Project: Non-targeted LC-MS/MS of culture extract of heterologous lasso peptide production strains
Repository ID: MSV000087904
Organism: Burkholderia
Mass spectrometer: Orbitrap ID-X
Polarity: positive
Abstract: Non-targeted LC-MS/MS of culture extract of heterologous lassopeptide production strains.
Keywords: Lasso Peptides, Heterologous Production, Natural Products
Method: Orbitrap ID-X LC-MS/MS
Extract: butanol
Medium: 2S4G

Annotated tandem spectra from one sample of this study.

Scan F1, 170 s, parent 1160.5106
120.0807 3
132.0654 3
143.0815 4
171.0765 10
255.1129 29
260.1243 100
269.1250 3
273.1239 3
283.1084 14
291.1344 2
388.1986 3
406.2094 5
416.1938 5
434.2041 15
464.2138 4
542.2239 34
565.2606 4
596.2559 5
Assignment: Unassigned.

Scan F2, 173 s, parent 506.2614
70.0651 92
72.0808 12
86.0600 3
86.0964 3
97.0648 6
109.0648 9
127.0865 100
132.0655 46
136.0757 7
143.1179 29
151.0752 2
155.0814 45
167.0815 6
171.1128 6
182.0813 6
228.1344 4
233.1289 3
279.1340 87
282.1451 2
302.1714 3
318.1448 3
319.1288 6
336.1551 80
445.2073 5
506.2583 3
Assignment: C24H36N5O7+; most likely C24H35N5O7 as [M+H]+. No structure assigned. Class: Polypeptides.
Fragment ions: 506.2583: precursor; 445.2073: C22H29N4O6+ (C2H7NO lost); 336.1551: C16H22N3O5+ (C8H14N2O2 lost); 319.1288: C16H19N2O5+ (C8H17N3O2 lost); 279.1340: C14H19N2O4+; 228.1344: C10H18N3O3+; 182.0813: C9H12NO3+; 171.1128: C8H15N2O2+; 167.0815: C8H11N2O2+; 155.0814: C7H11N2O2+; 143.1179: C7H15N2O+; 136.0757: C8H10NO+; 132.0655: C5H10NO3+; 127.0865: C6H11N2O+; 109.0648: C7H9O+; 97.0648: C6H9O+; 72.0808: C4H10N+; 70.0651: C4H8N+

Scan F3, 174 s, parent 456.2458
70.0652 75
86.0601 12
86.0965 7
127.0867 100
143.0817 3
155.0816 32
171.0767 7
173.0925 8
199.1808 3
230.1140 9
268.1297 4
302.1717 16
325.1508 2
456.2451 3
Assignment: C20H34N5O7+; most likely C20H33N5O7 as [M+H]+. No structure assigned. Class: Polypeptides.
Fragment ions: 456.2451: precursor; 302.1717: C13H24N3O5+ (C7H10N2O2 lost); 230.1140: C9H16N3O4+; 173.0925: C7H13N2O3+; 171.0767: C7H11N2O3+; 155.0816: C7H11N2O2+; 127.0867: C6H11N2O+; 86.0965: C5H12N+; 86.0601: C4H8NO+; 70.0652: C4H8N+
Candidates for C20H33N5O7 [M+H]+, with the chance of each: CC(C)CC(NC(=O)CNC(=O)C1CC(O)CN1C(=O)C1CCCN1C(=O)CN)C(=O)O (in silico) 9%; CCC(C)C(NC(=O)CNC(=O)C1CC(O)CN1C(=O)C1CCCN1C(=O)CN)C(=O)O (in silico) 4%; something else 87%

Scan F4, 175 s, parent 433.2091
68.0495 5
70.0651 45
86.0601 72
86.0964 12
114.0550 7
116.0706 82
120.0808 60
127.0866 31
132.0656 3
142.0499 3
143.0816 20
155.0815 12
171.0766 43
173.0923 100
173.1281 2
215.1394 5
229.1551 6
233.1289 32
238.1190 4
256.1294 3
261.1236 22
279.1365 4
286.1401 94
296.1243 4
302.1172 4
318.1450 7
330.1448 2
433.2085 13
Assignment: C21H29N4O6+; most likely C21H28N4O6 as [M+H]+. No structure assigned. Class: Carboxylic acids and derivatives.
Fragment ions: 433.2085: precursor; 318.1450: C16H20N3O4+ (C5H9NO2 lost); 296.1243: C13H18N3O5+ (C8H11NO lost); 286.1401: C12H20N3O5+ (C9H9NO lost); 261.1236: C14H17N2O3+ (C7H12N2O3 lost); 238.1190: C11H16N3O3+ (C10H13NO3 lost); 233.1289: C13H17N2O2+; 229.1551: C11H21N2O3+; 215.1394: C10H19N2O3+; 173.0923: C7H13N2O3+; 171.0766: C7H11N2O3+; 155.0815: C7H11N2O2+; 143.0816: C6H11N2O2+; 127.0866: C6H11N2O+; 120.0808: C8H10N+; 116.0706: C5H10NO2+; 114.0550: C5H8NO2+; 86.0964: C5H12N+; 86.0601: C4H8NO+; 70.0651: C4H8N+; 68.0495: C4H6N+
Candidates for C21H28N4O6 [M+H]+, with the chance of each: NC(Cc1ccccc1)C(=O)N1CC(O)CC1C(=O)NCC(=O)N1CCCC1C(=O)O (in silico) 22%; something else 78%

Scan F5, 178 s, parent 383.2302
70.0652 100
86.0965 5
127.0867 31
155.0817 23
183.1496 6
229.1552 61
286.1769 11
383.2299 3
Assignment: C18H31N4O5+; most likely C18H30N4O5 as [M+H]+. No structure assigned. Class: Polypeptides.
Fragment ions: 383.2299: precursor; 286.1769: C13H24N3O4+ (C5H7NO lost); 229.1552: C11H21N2O3+ (C7H10N2O2 lost); 183.1496: C10H19N2O+; 155.0817: C7H11N2O2+; 127.0867: C6H11N2O+; 86.0965: C5H12N+; 70.0652: C4H8N+
Candidates for C18H30N4O5 [M+H]+, with the chance of each: CC(C)CC(NC(=O)C1CCCN1C(=O)C1CCCN1C(=O)CN)C(=O)O (in silico) 10%; CCC(C)C(NC(=O)C1CCCN1C(=O)C1CCCN1C(=O)CN)C(=O)O (in silico) 6%; something else 84%

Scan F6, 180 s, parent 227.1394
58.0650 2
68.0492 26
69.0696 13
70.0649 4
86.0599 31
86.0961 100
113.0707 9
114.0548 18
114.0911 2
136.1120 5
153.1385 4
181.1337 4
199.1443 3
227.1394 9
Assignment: C11H19N2O3+; most likely C11H18N2O3 as [M+H]+. No structure assigned. Class: Carboxylic acids and derivatives.
Fragment ions: 227.1394: precursor; 181.1337: C10H17N2O+ (CH2O2 lost); 136.1120: C9H14N+ (C2H5NO3 lost); 114.0548: C5H8NO2+ (C6H11NO lost); 113.0707: C5H9N2O+ (C6H10O2 lost); 86.0961: C5H12N+ (C6H7NO3 lost); 86.0599: C4H8NO+ (C7H11NO2 lost); 69.0696: C5H9+ (C6H10N2O3 lost); 68.0492: C4H6N+ (C7H13NO3 lost)
Candidates for C11H18N2O3 [M+H]+, with the chance of each: CC(C)CC1NC(=O)C2C(O)CCN2C1=O 5%; CCC(C)C1NC(=O)C2C(O)CCN2C1=O 5%; CC(C)CC1N=C(O)C2CCC(O)N2C1=O 5%; Staphyloamide A, CCC(C)C1NC(=O)C2(O)CCCN2C1=O 4%; something else 81%

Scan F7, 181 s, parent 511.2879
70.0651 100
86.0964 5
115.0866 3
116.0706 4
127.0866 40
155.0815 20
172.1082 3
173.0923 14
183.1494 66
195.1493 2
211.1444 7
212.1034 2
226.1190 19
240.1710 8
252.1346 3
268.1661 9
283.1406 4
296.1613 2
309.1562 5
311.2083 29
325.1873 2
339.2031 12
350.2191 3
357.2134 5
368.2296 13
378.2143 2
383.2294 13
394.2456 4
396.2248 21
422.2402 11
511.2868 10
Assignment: C23H39N6O7+; most likely C23H38N6O7 as [M+H]+. No structure assigned. Class: Polypeptides.
Fragment ions: 511.2868: precursor; 422.2402: C20H32N5O5+ (C3H7NO2 lost); 396.2248: C18H30N5O5+ (C5H9NO2 lost); 394.2456: C19H32N5O4+ (C4H7NO3 lost); 383.2294: C18H31N4O5+ (C5H8N2O2 lost); 368.2296: C17H30N5O4+ (C6H9NO3 lost); 357.2134: C16H29N4O5+ (C7H10N2O2 lost); 339.2031: C16H27N4O4+ (C7H12N2O3 lost); 311.2083: C15H27N4O3+; 309.1562: C14H21N4O4+; 268.1661: C13H22N3O3+; 240.1710: C12H22N3O2+; 226.1190: C10H16N3O3+; 211.1444: C11H19N2O2+; 183.1494: C10H19N2O+; 173.0923: C7H13N2O3+; 155.0815: C7H11N2O2+; 127.0866: C6H11N2O+; 116.0706: C5H10NO2+; 86.0964: C5H12N+; 70.0651: C4H8N+

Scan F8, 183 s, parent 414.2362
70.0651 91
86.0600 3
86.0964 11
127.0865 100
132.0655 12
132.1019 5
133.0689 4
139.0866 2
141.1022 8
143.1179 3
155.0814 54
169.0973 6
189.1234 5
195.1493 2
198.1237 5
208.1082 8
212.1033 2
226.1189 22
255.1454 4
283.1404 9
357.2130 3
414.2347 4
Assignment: C18H32N5O6+; most likely C18H31N5O6 as [M+H]+. No structure assigned. Class: Polypeptides.
Fragment ions: 414.2347: precursor; 283.1404: C12H19N4O4+ (C6H13NO2 lost); 226.1189: C10H16N3O3+ (C8H16N2O3 lost); 208.1082: C10H14N3O2+; 198.1237: C9H16N3O2+; 189.1234: C8H17N2O3+; 169.0973: C8H13N2O2+; 155.0814: C7H11N2O2+; 141.1022: C7H13N2O+; 132.1019: C6H14NO2+; 132.0655: C5H10NO3+; 127.0865: C6H11N2O+; 86.0964: C5H12N+; 70.0651: C4H8N+
